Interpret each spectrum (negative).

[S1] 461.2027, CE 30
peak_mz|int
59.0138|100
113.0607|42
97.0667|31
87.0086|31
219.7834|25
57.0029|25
Ion formula C21H33O11-; adduct and structure open. Estimated probability 0.98. Observed at 6.0 min.
Annotated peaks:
  113.0607 C6H9O2-
  97.0667 C6H9O-
  87.0086 C3H3O3-
  59.0138 C2H3O2-

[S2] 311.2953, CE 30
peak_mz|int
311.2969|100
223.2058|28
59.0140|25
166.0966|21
Ion formula C20H39O2-; adduct and structure open. Estimated probability 1.00. Observed at 6.0 min.
Annotated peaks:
  311.2969 precursor
  223.2058 C15H27O- loss of C5H12O
  59.0140 C2H3O2-
Chance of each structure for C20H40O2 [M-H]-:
  Octadecyl acetate, CCCCCCCCCCCCCCCCCCOC(C)=O 25%
  none of these 75%

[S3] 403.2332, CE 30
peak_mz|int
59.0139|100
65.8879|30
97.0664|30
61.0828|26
Ion formula C20H35O8-; adduct and structure open. Estimated probability 0.97. Observed at 6.0 min.
Annotated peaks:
  97.0664 C6H9O-
  59.0139 C2H3O2-

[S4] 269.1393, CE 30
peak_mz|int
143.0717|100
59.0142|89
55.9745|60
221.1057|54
Ion formula C14H21O5-; adduct and structure open. Estimated probability 0.92. Observed at 6.0 min.
Annotated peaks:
  143.0717 C7H11O3-
  59.0142 C2H3O2-

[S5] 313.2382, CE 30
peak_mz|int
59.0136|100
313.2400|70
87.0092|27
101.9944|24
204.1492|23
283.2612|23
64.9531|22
Ion formula C18H33O4-; adduct and structure open. Estimated probability 0.92. Observed at 6.0 min.
Annotated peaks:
  313.2400 precursor
  87.0092 C3H3O3-
  59.0136 C2H3O2-

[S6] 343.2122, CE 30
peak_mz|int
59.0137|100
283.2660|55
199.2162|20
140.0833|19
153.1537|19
Ion formula C18H31O6-; adduct and structure open. Estimated probability 0.90. Observed at 6.0 min.
Annotated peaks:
  59.0137 C2H3O2-

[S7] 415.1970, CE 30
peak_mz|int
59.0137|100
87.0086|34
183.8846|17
Ion formula C20H31O9-; adduct and structure open. Estimated probability 0.94. Observed at 6.0 min.
Annotated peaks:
  87.0086 C3H3O3-
  59.0137 C2H3O2-

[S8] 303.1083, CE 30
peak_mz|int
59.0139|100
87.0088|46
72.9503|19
Ion formula C13H19O8-; adduct and structure open. Estimated probability 0.94. Observed at 6.0 min.
Annotated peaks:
  87.0088 C3H3O3-
  59.0139 C2H3O2-

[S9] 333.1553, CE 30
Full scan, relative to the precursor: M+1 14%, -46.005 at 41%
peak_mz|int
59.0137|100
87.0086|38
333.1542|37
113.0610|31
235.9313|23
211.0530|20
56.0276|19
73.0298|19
Ion formula C15H25O8-; adduct and structure open. Estimated probability 0.98. Observed at 6.0 min.
Annotated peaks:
  333.1542 precursor
  113.0610 C6H9O2-
  87.0086 C3H3O3-
  73.0298 C3H5O2-
  59.0137 C2H3O2-

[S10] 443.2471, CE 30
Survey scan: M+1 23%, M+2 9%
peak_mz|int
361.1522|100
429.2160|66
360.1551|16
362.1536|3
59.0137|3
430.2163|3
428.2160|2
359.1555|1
No confident match or formula. Observed at 6.0 min.

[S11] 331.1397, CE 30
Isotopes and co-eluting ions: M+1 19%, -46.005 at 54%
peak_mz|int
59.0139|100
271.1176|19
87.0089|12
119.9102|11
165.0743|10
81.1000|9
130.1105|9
Ion formula C15H23O8-; adduct and structure open. Estimated probability 0.99. Observed at 6.0 min.
Annotated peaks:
  87.0089 C3H3O3-
  59.0139 C2H3O2-

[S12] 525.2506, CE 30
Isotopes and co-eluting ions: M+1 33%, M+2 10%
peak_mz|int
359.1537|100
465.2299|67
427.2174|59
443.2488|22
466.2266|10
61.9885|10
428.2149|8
Not annotated. Observed at 6.0 min.

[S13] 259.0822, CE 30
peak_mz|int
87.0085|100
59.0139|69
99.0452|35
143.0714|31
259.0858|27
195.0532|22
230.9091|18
Ion formula C11H15O7-; adduct and structure open. Estimated probability 0.99. Observed at 6.0 min.
Annotated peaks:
  143.0714 C7H11O3-
  99.0452 C5H7O2-
  87.0085 C3H3O3-
  59.0139 C2H3O2-

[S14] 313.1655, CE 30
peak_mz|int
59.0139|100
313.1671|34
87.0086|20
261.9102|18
Ion formula C16H25O6-; adduct and structure open. Estimated probability 0.90. Observed at 6.0 min.
Annotated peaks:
  313.1671 precursor
  87.0086 C3H3O3-
  59.0139 C2H3O2-

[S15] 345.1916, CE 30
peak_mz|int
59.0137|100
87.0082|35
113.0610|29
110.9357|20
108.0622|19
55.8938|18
Ion formula C17H29O7-; adduct and structure open. Estimated probability 0.97. Observed at 6.0 min.
Annotated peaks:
  113.0610 C6H9O2-
  87.0082 C3H3O3-
  59.0137 C2H3O2-

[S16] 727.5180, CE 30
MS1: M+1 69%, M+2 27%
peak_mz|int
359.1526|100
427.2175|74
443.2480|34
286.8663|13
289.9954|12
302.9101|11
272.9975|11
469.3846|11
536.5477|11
Unknown. Observed at 6.0 min.

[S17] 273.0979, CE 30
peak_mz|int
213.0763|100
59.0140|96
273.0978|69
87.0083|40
Ion formula C12H17O7-; adduct and structure open. Estimated probability 0.99. Observed at 6.0 min.
Annotated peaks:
  273.0978 precursor
  213.0763 C10H13O5- loss of C2H4O2
  87.0083 C3H3O3-
  59.0140 C2H3O2-

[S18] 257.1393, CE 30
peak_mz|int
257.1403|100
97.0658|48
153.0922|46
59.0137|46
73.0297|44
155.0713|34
Ion formula C13H21O5-; adduct and structure open. Estimated probability 0.98. Observed at 6.0 min.
Annotated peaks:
  257.1403 precursor
  155.0713 C8H11O3-
  153.0922 C9H13O2-
  97.0658 C6H9O-
  73.0297 C3H5O2-
  59.0137 C2H3O2-

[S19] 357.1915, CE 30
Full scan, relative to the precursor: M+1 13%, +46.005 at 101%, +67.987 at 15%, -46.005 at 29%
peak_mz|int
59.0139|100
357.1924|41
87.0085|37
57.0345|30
Ion formula C18H29O7-; adduct and structure open. Estimated probability 0.99. Observed at 6.0 min.
Annotated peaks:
  357.1924 precursor
  87.0085 C3H3O3-
  59.0139 C2H3O2-
  57.0345 C3H5O-

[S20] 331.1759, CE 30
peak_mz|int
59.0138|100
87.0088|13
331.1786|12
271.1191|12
Ion formula C16H27O7-; adduct and structure open. Estimated probability 0.98. Observed at 6.1 min.
Annotated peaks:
  331.1786 precursor
  271.1191 C13H19O6- loss of C3H8O
  87.0088 C3H3O3-
  59.0138 C2H3O2-

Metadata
Species: Caenorhabditis elegans
Acquired on: Thermo Orbitrap ID-X Tribrid
Sample metadata: medium: NGM plates with OP50, 51 mM NaCl; time: day 1 adult; material: whole worms (day 1 adults); method: negative mode lipidomics, C18; genotype: osm-8(dr170) mutant; sample source: C.Elegans tissue
Data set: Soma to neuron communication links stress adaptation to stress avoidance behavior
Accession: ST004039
